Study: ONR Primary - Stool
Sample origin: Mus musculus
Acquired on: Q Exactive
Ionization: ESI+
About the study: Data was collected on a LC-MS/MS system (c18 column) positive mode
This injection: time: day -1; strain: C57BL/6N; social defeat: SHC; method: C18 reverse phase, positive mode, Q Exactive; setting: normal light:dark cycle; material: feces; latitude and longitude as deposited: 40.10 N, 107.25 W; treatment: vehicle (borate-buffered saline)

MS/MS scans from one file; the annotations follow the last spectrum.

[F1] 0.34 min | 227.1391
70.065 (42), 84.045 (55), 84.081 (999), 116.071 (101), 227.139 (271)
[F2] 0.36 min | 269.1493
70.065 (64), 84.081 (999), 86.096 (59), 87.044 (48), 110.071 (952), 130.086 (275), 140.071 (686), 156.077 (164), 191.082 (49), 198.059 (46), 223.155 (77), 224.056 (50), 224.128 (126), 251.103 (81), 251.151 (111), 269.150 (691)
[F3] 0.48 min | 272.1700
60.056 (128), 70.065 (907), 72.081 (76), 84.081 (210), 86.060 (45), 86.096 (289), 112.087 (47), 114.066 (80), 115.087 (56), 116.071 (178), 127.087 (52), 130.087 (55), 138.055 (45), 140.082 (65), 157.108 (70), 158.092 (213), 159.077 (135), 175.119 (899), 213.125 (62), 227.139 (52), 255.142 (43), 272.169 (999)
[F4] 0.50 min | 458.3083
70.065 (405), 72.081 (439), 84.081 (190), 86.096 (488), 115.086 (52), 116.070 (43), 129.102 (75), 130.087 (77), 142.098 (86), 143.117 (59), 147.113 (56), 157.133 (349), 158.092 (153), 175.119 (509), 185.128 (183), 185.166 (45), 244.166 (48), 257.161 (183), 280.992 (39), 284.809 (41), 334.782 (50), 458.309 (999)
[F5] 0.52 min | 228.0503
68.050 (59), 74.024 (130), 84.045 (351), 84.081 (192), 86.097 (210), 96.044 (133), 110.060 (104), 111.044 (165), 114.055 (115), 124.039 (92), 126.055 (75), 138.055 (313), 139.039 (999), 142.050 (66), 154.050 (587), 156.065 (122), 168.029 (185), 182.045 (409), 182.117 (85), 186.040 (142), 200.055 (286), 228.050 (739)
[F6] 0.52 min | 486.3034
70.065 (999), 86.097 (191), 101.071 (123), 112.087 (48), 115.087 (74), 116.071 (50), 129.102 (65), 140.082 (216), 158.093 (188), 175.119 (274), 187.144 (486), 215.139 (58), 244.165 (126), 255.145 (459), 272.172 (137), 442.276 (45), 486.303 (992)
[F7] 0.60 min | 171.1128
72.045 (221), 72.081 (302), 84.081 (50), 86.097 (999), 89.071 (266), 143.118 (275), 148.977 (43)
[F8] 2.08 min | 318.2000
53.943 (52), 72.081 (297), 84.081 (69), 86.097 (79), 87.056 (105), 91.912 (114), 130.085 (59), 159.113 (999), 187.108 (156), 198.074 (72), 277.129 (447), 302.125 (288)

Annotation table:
F1 (227.1391): Ion C11H19N2O3+, likely [M+H]+ of C11H18N2O3; structure open. Class: Carboxylic acids and derivatives.
Candidates for C11H18N2O3 [M+H]+, with the chance of each: 1-(piperidine-2-carbonyl)pyrrolidine-2-carboxylic acid, O=C(O)C1CCCN1C(=O)C1CCCCN1, p=0.45; CC1CCNC1C(=O)N1CCCC1C(=O)O, p=0.04; not listed, p=0.51
Peaks: 70.065 C4H8N+ (loss of C7H11NO3); 84.045 C4H6NO+ (loss of C7H13NO2); 84.081 C5H10N+ (loss of C6H9NO3); 116.071 C5H10NO2+ (loss of C6H9NO); 227.139 C11H19N2O3+ (precursor)
F2 (269.1493): Ion formula C13H21N2O4+; adduct and structure open. Another ion of the same compound would help confirm this.
Peaks: 70.065 C4H8N+ (loss of C9H13NO4); 84.081 C5H10N+ (loss of C8H11NO4); 86.096 C5H12N+ (loss of C8H9NO4); 87.044 C4H7O2+ (loss of C9H14N2O2); 130.086 C6H12NO2+ (loss of C7H9NO2); 140.071 C7H10NO2+ (loss of C6H11NO2); 191.082 C10H11N2O2+ (loss of C3H10O2); 224.128 C12H18NO3+ (loss of CH3NO); 269.150 C13H21N2O4+ (precursor)
F3 (272.1700): C11H21N5O3, [M+H]+: Prolylarginine or an isomer (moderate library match). N=C(N)NCCCC(NC(=O)C1CCCN1)C(=O)O. Belongs to Organic acids and derivatives > Carboxylic acids and derivatives.
Peaks: 70.065 C4H8N+; 72.081 C4H10N+; 84.081 C5H10N+ (loss of C6H12N4O3); 112.087 C5H10N3+ (loss of C6H12N2O3); 114.066 C4H8N3O+ (loss of C7H14N2O2); 115.087 C5H11N2O+ (loss of C6H11N3O2); 116.071 C5H10NO2+ (loss of C6H12N4O); 130.087 C6H12NO2+ (loss of C5H10N4O); 140.082 C6H10N3O+ (loss of C5H12N2O2); 157.108 C6H13N4O+ (loss of C5H9NO2); 158.092 C6H12N3O2+ (loss of C5H10N2O); 175.119 C6H15N4O2+ (loss of C5H7NO); 272.169 C11H22N5O3+ (precursor)
F4 (458.3083): Ion C20H40N7O5+, likely [M+H]+ of C20H39N7O5; structure open. Class: Polypeptides.
Peaks: 70.065 C4H8N+; 72.081 C4H10N+; 84.081 C5H10N+; 86.096 C5H12N+; 115.086 C5H11N2O+; 116.070 C5H10NO2+; 129.102 C6H13N2O+; 130.087 C6H12NO2+; 142.098 C6H12N3O+; 143.117 C7H15N2O+; 147.113 C6H15N2O2+; 157.133 C8H17N2O+; 158.092 C6H12N3O2+; 175.119 C6H15N4O2+; 185.128 C9H17N2O2+; 185.166 C10H21N2O+; 244.166 C11H22N3O3+; 257.161 C11H21N4O3+; 458.309 C20H40N7O5+ (precursor)
F5 (228.0503): Ion formula C9H10NO6+; adduct and structure open. Class: Carboxylic acids and derivatives. Estimated probability 0.99.
Peaks: 68.050 C4H6N+ (loss of C5H4O6); 74.024 C2H4NO2+ (loss of C7H6O4); 84.045 C4H6NO+ (loss of C5H4O5); 96.044 C5H6NO+ (loss of C4H4O5); 110.060 C6H8NO+ (loss of C3H2O5); 111.044 C6H7O2+ (loss of C3H3NO4); 114.055 C5H8NO2+ (loss of C4H2O4); 124.039 C6H6NO2+ (loss of C3H4O4); 126.055 C6H8NO2+ (loss of C3H2O4); 138.055 C7H8NO2+ (loss of C2H2O4); 139.039 C7H7O3+ (loss of C2H3NO3); 142.050 C6H8NO3+ (loss of C3H2O3); 154.050 C7H8NO3+ (loss of C2H2O3); 156.065 C7H10NO3+ (loss of C2O3); 168.029 C7H6NO4+ (loss of C2H4O2); 182.045 C8H8NO4+ (loss of CH2O2); 186.040 C7H8NO5+ (loss of C2H2O); 200.055 C8H10NO5+ (loss of CO); 228.050 C9H10NO6+ (precursor)
F6 (486.3034): Ion C21H40N7O6+, likely [M+H]+ of C21H39N7O6; structure open. Class: Polypeptides.
Peaks: 70.065 C4H8N+; 86.097 C5H12N+; 101.071 C4H9N2O+; 112.087 C5H10N3+; 115.087 C5H11N2O+; 116.071 C5H10NO2+; 129.102 C6H13N2O+; 140.082 C6H10N3O+; 158.093 C6H12N3O2+; 175.119 C6H15N4O2+; 187.144 C9H19N2O2+; 215.139 C10H19N2O3+; 244.165 C11H22N3O3+; 255.145 C11H19N4O3+; 272.172 C11H22N5O3+; 442.276 C19H36N7O5+ (loss of C2H4O); 486.303 C21H40N7O6+ (precursor)
F7 (171.1128): Ion formula C8H15N2O2+; adduct and structure open. Estimated probability 1.00.
Peaks: 72.045 C3H6NO+ (loss of C5H9NO); 72.081 C4H10N+ (loss of C4H5NO2); 84.081 C5H10N+ (loss of C3H5NO2); 86.097 C5H12N+ (loss of C3H3NO2); 89.071 C3H9N2O+ (loss of C5H6O); 143.118 C7H15N2O+ (loss of CO)
F8 (318.2000): Ion C14H28N3O5+, likely [M+H]+ of C14H27N3O5; structure open. Class: Carboxylic acids and derivatives.
Candidates for C14H27N3O5 [M+H]+, with the chance of each: Ser-Val-Leu, CC(C)CC(NC(=O)C(NC(=O)C(N)CO)C(C)C)C(=O)O, p=0.06; Ser-Val-Ile, CCC(C)C(NC(=O)C(NC(=O)C(N)CO)C(C)C)C(=O)O, p=0.06; not listed, p=0.88
Peaks: 72.081 C4H10N+; 84.081 C5H10N+; 86.097 C5H12N+; 87.056 C3H7N2O+; 159.113 C7H15N2O2+ (loss of C7H13NO3); 187.108 C8H15N2O3+ (loss of C6H13NO2)
